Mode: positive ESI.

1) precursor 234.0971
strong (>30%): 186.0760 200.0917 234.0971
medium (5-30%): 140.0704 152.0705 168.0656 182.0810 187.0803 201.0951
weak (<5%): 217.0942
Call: C9H16NO6+; most likely C9H15NO6 as [M+H]+. No structure assigned. Retention 1.8 min.
Annotated peaks: m/z 234.0971 C9H16NO6+ (precursor); m/z 186.0760 C8H12NO4+; m/z 168.0656 C8H10NO3+; m/z 152.0705 C8H10NO2+; m/z 140.0704 C7H10NO2+

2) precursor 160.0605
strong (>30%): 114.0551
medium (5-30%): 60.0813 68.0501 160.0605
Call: The ion is C6H10NO4+. Likely class: Carboxylic acids and derivatives. Retention 1.8 min.
Annotated peaks: m/z 160.0605 C6H10NO4+ (precursor); m/z 114.0551 C5H8NO2+; m/z 68.0501 C4H6N+; m/z 60.0813 C3H10N+

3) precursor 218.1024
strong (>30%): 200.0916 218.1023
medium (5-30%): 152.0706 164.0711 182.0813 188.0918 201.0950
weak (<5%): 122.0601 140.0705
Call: C9H16NO5+; most likely C9H15NO5 as [M+H]+. No structure assigned. Retention 1.8 min.
Candidates for C9H15NO5 [M+H]+, with the chance of each: COC1=C(NCO)CC(O)(CO)CC1=O (in silico) (0.20); O=C1CCC2(CO)C(O)C(O)C(O)CN12 (0.05); not listed (0.75)
Annotated peaks: m/z 218.1023 C9H16NO5+ (precursor); m/z 200.0916 C9H14NO4+; m/z 188.0918 C8H14NO4+; m/z 182.0813 C9H12NO3+; m/z 164.0711 C9H10NO2+; m/z 152.0706 C8H10NO2+; m/z 140.0705 C7H10NO2+

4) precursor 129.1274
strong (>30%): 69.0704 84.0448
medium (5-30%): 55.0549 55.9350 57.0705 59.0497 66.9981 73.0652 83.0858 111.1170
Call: C8H17O+; most likely C8H16O as [M+H]+. No structure assigned. Retention 1.8 min.
Candidates for C8H16O [M+H]+, with the chance of each: 1-Octen-3-ol, C=CC(O)CCCCC (0.10); 2,5-dimethylhexanal, CC(C)CCC(C)C=O (0.03); not listed (0.87)
Annotated peaks: m/z 111.1170 C8H15+; m/z 83.0858 C6H11+; m/z 73.0652 C4H9O+; m/z 69.0704 C5H9+; m/z 59.0497 C3H7O+; m/z 57.0705 C4H9+; m/z 55.0549 C4H7+

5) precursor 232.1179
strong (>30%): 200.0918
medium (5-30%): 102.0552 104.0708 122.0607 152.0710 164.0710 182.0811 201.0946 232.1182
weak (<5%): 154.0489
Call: Tentative composition C10H18NO5+. Retention 1.9 min.
Annotated peaks: m/z 232.1182 C10H18NO5+ (precursor); m/z 200.0918 C9H14NO4+; m/z 182.0811 C9H12NO3+; m/z 164.0710 C9H10NO2+; m/z 152.0710 C8H10NO2+; m/z 122.0607 C7H8NO+; m/z 104.0708 C4H10NO2+; m/z 102.0552 C4H8NO2+

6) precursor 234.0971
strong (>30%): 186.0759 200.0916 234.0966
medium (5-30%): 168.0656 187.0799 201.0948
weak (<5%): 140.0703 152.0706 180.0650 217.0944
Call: C9H16NO6+; most likely C9H15NO6 as [M+H]+. No structure assigned. Retention 1.9 min.
Annotated peaks: m/z 234.0966 C9H16NO6+ (precursor); m/z 186.0759 C8H12NO4+; m/z 180.0650 C9H10NO3+; m/z 168.0656 C8H10NO3+; m/z 140.0703 C7H10NO2+

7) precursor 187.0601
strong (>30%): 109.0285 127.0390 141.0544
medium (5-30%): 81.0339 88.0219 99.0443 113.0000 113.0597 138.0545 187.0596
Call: C8H11O5+; most likely C8H10O5 as [M+H]+. No structure assigned. Retention 2.0 min.
Annotated peaks: m/z 187.0596 C8H11O5+ (precursor); m/z 141.0544 C7H9O3+; m/z 127.0390 C6H7O3+; m/z 113.0597 C6H9O2+; m/z 109.0285 C6H5O2+; m/z 99.0443 C5H7O2+; m/z 81.0339 C5H5O+

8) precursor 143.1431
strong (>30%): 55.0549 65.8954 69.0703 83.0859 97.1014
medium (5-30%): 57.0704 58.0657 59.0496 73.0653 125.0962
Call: C9H19O+; most likely C9H18O as [M+H]+. No structure assigned. Retention 2.0 min.
Annotated peaks: m/z 97.1014 C7H13+; m/z 83.0859 C6H11+; m/z 73.0653 C4H9O+; m/z 69.0703 C5H9+; m/z 59.0496 C3H7O+; m/z 57.0704 C4H9+; m/z 55.0549 C4H7+

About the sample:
Organism or sample type: Pavona decussata
Mass spectrometer: ThermoTM Q-ExactiveTM mass spectrometer
Preparation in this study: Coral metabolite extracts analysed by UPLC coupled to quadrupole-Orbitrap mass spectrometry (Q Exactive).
Material: coral
Dataset: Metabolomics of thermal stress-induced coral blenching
